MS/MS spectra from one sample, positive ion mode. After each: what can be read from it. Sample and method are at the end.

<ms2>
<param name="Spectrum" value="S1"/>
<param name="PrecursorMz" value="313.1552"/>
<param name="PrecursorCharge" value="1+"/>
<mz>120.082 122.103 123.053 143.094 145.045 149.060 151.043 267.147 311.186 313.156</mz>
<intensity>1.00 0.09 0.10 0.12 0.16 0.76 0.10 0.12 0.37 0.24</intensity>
<annotation>"C8H10N+ loss of C10H11NO3" "" "" "" "" "C9H9O2+ loss of C9H12N2O" "" "" "" "precursor"</annotation>
</ms2>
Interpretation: Ion C18H21N2O3+, likely [M+H]+ of C18H20N2O3; structure open. Likely class: Carboxylic acids and derivatives. RT = 2.6 min.
Possible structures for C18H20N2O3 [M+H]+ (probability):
  Phe-Phe, NC(Cc1ccccc1)C(=O)NC(Cc1ccccc1)C(=O)O (35%)
  other (65%)

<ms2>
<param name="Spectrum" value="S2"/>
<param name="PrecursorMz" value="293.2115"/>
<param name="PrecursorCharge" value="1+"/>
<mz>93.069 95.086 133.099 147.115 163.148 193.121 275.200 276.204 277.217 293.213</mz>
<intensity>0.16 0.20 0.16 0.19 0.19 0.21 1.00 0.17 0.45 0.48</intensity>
<annotation>"C7H9+" "C7H11+ loss of C11H18O3" "" "" "C12H19+ loss of C6H10O3" "" "C18H27O2+ loss of H2O" "" "" "precursor"</annotation>
</ms2>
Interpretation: The ion is C18H29O3+. RT = 4.8 min

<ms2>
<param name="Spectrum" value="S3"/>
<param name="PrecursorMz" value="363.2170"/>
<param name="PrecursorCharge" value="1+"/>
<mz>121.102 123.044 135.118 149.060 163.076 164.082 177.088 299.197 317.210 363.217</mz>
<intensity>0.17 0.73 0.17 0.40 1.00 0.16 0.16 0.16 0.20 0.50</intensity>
<annotation>"C9H13+" "C7H7O2+" "C10H15+" "C9H9O2+" "C10H11O2+" "" "" "" "" "precursor"</annotation>
</ms2>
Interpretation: The ion is C21H31O5+. RT = 4.8 min

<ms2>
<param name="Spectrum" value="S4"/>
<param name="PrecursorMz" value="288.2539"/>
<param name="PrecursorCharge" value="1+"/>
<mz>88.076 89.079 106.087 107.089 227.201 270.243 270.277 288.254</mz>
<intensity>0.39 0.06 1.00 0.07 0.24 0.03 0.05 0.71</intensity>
<annotation>"C4H10NO+" "" "C4H12NO2+ loss of C12H22O" "" "C14H27O2+ loss of C2H7NO" "" "" "precursor"</annotation>
</ms2>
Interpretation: Lauryl diethanolamide, CCCCCCCCCCCC(=O)N(CCO)CCO or a close isomer (C16H33NO3, [M+H]+). Likely class: Fatty Acyls. RT = 5.1 min.
Possible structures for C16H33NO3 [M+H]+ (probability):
  Lauryl diethanolamide, CCCCCCCCCCCC(=O)N(CCO)CCO (16%)
  other (84%)

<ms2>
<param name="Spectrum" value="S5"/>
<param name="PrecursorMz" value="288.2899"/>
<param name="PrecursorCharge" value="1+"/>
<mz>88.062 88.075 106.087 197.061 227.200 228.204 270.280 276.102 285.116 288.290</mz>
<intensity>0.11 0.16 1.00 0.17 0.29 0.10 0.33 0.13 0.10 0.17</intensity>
<annotation>"" "" "C4H12NO2+ loss of C13H26" "" "" "" "C17H36NO+ loss of H2O" "" "" "precursor"</annotation>
</ms2>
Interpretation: The ion is C17H38NO2+. RT = 5.2 min.
Possible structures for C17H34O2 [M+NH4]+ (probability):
  FA 17:0, CCCCCCCCCCCCCCCCC(=O)O (30%)
  Methyl hexadecanoate, CCCCCCCCCCCCCCCC(=O)OC (24%)
  other (46%)

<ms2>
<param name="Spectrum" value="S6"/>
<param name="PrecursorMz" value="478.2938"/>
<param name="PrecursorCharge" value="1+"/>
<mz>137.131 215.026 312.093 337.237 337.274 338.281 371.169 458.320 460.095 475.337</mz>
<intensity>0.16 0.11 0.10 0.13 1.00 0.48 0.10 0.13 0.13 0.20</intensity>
<annotation>"" "" "" "C20H33O4+ loss of C3H12NO3P" "C21H37O3+ loss of C2H8NO4P" "" "" "" "" ""</annotation>
</ms2>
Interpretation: Level 3: LPE 18:2 | C23H44NO7P | [M+H]+. RT = 5.4 min

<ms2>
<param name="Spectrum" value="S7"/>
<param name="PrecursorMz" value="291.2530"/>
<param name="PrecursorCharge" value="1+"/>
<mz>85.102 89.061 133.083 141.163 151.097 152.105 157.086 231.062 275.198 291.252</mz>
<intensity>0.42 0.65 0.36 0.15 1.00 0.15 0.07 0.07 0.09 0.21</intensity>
<annotation>"C6H13+" "" "" "C10H21+ loss of C6H14O4" "C6H15O4+ loss of C10H20" "" "" "" "" "precursor"</annotation>
</ms2>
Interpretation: Ion C16H35O4+, likely [M+H]+ of C16H34O4; structure open. RT = 5.6 min.
Possible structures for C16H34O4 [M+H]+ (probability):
  2-[2-(2-decoxyethoxy)ethoxy]ethanol, CCCCCCCCCCOCCOCCOCCO (38%)
  2-[2-[2-(3-methylnonoxy)ethoxy]ethoxy]ethanol, CCCCCCC(C)CCOCCOCCOCCO (5%)
  other (57%)

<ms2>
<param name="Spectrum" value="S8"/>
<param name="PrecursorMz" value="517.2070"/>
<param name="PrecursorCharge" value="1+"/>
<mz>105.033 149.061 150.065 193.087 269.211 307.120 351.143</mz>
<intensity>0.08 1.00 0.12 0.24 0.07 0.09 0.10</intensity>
<annotation>"" "C9H9O2+" "" "C11H13O3+" "" "C16H19O6+" ""</annotation>
</ms2>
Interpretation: The ion is C27H33O10+. This ion alone may not settle the call. RT = 5.7 min

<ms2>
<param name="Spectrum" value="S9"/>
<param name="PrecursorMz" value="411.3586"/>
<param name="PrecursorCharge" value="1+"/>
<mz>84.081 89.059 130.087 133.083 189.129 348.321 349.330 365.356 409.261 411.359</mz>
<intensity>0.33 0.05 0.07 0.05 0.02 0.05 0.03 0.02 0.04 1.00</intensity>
<annotation>"C5H10N+" "" "C6H12NO2+" "" "" "" "" "C23H45N2O+ loss of CH2O2" "" "precursor"</annotation>
</ms2>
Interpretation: Ion C24H47N2O3+, likely [M+H]+ of C24H46N2O3; structure open. Likely class: Carboxylic acids and derivatives. RT = 5.8 min

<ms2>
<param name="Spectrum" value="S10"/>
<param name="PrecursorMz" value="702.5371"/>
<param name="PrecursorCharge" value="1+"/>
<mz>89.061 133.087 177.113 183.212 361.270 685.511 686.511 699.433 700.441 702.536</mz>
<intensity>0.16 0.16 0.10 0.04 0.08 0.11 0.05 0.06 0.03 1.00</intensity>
<annotation>"C4H9O2+" "C6H13O3+" "C8H17O4+" "C13H27+" "" "C35H73O12+ loss of NH3" "C34H72NO12+ loss of CH4" "" "" "precursor"</annotation>
</ms2>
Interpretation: The ion is C35H76NO12+. Likely class: Organooxygen compounds. RT = 6.8 min

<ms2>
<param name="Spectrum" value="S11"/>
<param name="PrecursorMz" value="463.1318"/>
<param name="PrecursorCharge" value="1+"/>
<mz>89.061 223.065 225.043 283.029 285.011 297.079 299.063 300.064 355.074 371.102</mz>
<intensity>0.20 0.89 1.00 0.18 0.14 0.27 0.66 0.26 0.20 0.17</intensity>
<annotation>"" "" "" "" "" "C12H16F3O3S+ loss of C11H6N2" "C16H9F2N2O2+ loss of C7H13FOS" "" "" ""</annotation>
</ms2>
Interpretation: The ion is C23H22F3N2O3S+. RT = 7.0 min

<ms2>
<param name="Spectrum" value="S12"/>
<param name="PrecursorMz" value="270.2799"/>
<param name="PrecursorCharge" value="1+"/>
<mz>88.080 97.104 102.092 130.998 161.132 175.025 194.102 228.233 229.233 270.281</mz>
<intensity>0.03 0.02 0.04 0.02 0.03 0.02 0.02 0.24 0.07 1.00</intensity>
<annotation>"" "" "C5H12NO+ loss of C12H24" "" "" "" "" "C14H30NO+ loss of C3H6" "" "precursor"</annotation>
</ms2>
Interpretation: Ion C17H36NO+, likely [M+H]+ of C17H35NO; structure open. RT = 7.2 min

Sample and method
Instrument: maXis
Study design: Stool samples from people who do or do not consume fermented foods were analysed by untargeted LC-MS/MS to find metabolites linked to fermented food consumption. Samples come from a 4-week longitudinal cohort.
Run type: blank
Project: Danone fermentation study
Keywords: fecal, fermentation, fermented foods
